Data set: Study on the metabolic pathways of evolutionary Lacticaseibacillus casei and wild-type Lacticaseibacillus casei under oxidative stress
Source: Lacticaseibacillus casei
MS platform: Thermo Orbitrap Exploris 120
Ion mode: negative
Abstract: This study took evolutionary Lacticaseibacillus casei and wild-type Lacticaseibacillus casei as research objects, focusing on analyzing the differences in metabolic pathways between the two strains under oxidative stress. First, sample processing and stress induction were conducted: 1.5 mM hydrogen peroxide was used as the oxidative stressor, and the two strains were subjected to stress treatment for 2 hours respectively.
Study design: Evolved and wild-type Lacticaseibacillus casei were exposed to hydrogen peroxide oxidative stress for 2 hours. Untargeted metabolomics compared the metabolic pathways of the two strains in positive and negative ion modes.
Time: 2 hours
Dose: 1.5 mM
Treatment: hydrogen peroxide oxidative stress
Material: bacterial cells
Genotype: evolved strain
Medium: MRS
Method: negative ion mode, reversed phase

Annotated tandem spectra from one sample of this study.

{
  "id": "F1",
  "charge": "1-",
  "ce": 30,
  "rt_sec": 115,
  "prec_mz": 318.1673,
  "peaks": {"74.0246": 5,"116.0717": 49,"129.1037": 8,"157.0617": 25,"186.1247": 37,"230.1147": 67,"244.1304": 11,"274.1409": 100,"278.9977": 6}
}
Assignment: The ion is C13H24N3O6-. Class: Polypeptides. Estimated probability 1.00.
Fragment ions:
74.0246: C2H4NO2-
116.0717: C5H10NO2-
129.1037: C6H13N2O- loss of C7H11NO5
157.0617: C6H9N2O3- loss of C7H15NO3
186.1247: C8H16N3O2- loss of C5H8O4
230.1147: C9H16N3O4- loss of C4H8O2
244.1304: C10H18N3O4- loss of C3H6O2
274.1409: C11H20N3O5- loss of C2H4O

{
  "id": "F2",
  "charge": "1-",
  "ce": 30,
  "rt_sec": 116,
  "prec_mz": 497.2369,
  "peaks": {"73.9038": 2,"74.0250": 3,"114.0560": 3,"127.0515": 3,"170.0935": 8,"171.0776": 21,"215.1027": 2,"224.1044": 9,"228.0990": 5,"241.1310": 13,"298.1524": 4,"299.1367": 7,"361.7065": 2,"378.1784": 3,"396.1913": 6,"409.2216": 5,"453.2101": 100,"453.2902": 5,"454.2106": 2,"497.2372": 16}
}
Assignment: Likely formula C21H34N6O8 ([M-H]-, ion C21H33N6O8-). Class: Polypeptides. Estimated probability 0.99.
Fragment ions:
170.0935: C7H12N3O2-
171.0776: C7H11N2O3-
224.1044: C10H14N3O3-
228.0990: C9H14N3O4-
241.1310: C10H17N4O3-
298.1524: C12H20N5O4- loss of C9H13NO4
299.1367: C12H19N4O5- loss of C9H14N2O3
453.2101: C19H29N6O7- loss of C2H4O
497.2372: C21H33N6O8- precursor

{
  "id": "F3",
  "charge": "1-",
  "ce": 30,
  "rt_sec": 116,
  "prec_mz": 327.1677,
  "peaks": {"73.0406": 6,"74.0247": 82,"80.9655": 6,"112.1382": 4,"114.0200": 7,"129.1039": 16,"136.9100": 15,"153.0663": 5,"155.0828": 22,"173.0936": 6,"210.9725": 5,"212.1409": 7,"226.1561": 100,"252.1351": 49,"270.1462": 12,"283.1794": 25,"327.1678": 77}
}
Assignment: Likely formula C14H24N4O5 ([M-H]-, ion C14H23N4O5-). Class: Polypeptides. Estimated probability 0.99.
Ranked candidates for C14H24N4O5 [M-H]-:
CC(C)C(NC(=O)C1CCCN1C(=O)CN)C(=O)NCC(=O)O (in silico), p=19%
none of these, p=81%
Fragment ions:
73.0406: C2H5N2O-
74.0247: C2H4NO2-
114.0200: C4H4NO3-
129.1039: C6H13N2O- loss of C8H10N2O4
153.0663: C7H9N2O2- loss of C7H14N2O3
155.0828: C7H11N2O2- loss of C7H12N2O3
173.0936: C7H13N2O3- loss of C7H10N2O2
212.1409: C10H18N3O2- loss of C4H5NO3
226.1561: C11H20N3O2- loss of C3H3NO3
252.1351: C12H18N3O3- loss of C2H5NO2
270.1462: C12H20N3O4- loss of C2H3NO
327.1678: C14H23N4O5- precursor

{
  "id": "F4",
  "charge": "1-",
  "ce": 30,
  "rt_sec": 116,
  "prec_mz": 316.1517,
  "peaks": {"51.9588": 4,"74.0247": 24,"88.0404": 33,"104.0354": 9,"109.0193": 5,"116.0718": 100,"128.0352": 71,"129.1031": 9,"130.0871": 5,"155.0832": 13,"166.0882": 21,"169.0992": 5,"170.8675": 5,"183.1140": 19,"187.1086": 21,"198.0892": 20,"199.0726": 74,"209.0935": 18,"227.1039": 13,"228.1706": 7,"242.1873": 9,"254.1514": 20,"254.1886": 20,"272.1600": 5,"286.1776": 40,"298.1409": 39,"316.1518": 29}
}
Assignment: The ion is C13H22N3O6-. Estimated probability 1.00.
Fragment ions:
74.0247: C2H4NO2-
88.0404: C3H6NO2-
104.0354: C3H6NO3-
116.0718: C5H10NO2-
128.0352: C5H6NO3- loss of C8H16N2O3
129.1031: C6H13N2O- loss of C7H9NO5
130.0871: C6H12NO2- loss of C7H10N2O4
155.0832: C7H11N2O2- loss of C6H11NO4
166.0882: C9H12NO2- loss of C4H10N2O4
169.0992: C8H13N2O2- loss of C5H9NO4
183.1140: C9H15N2O2- loss of C4H7NO4
187.1086: C8H15N2O3- loss of C5H7NO3
198.0892: C8H12N3O3- loss of C5H10O3
199.0726: C8H11N2O4- loss of C5H11NO2
209.0935: C10H13N2O3- loss of C3H9NO3
227.1039: C10H15N2O4- loss of C3H7NO2
254.1514: C12H20N3O3- loss of CH2O3
298.1409: C13H20N3O5- loss of H2O
316.1518: C13H22N3O6- precursor

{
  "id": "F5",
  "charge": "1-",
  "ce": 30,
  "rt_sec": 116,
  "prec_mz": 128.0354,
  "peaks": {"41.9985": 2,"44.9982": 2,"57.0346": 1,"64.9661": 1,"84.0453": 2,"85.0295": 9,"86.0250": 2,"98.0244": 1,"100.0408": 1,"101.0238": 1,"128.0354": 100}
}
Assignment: The ion is C5H6NO3-. Possibly formed in the source. Estimated probability 1.00.
Fragment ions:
41.9985: CNO- loss of C4H6O2
44.9982: CHO2- loss of C4H5NO
57.0346: C3H5O- loss of C2HNO2
84.0453: C4H6NO- loss of CO2
85.0295: C4H5O2- loss of HNCO
86.0250: C3H4NO2- loss of C2H2O
98.0244: C4H4NO2- loss of CH2O
100.0408: C4H6NO2- loss of CO
101.0238: C4H5O3- loss of HCN
128.0354: C5H6NO3- precursor
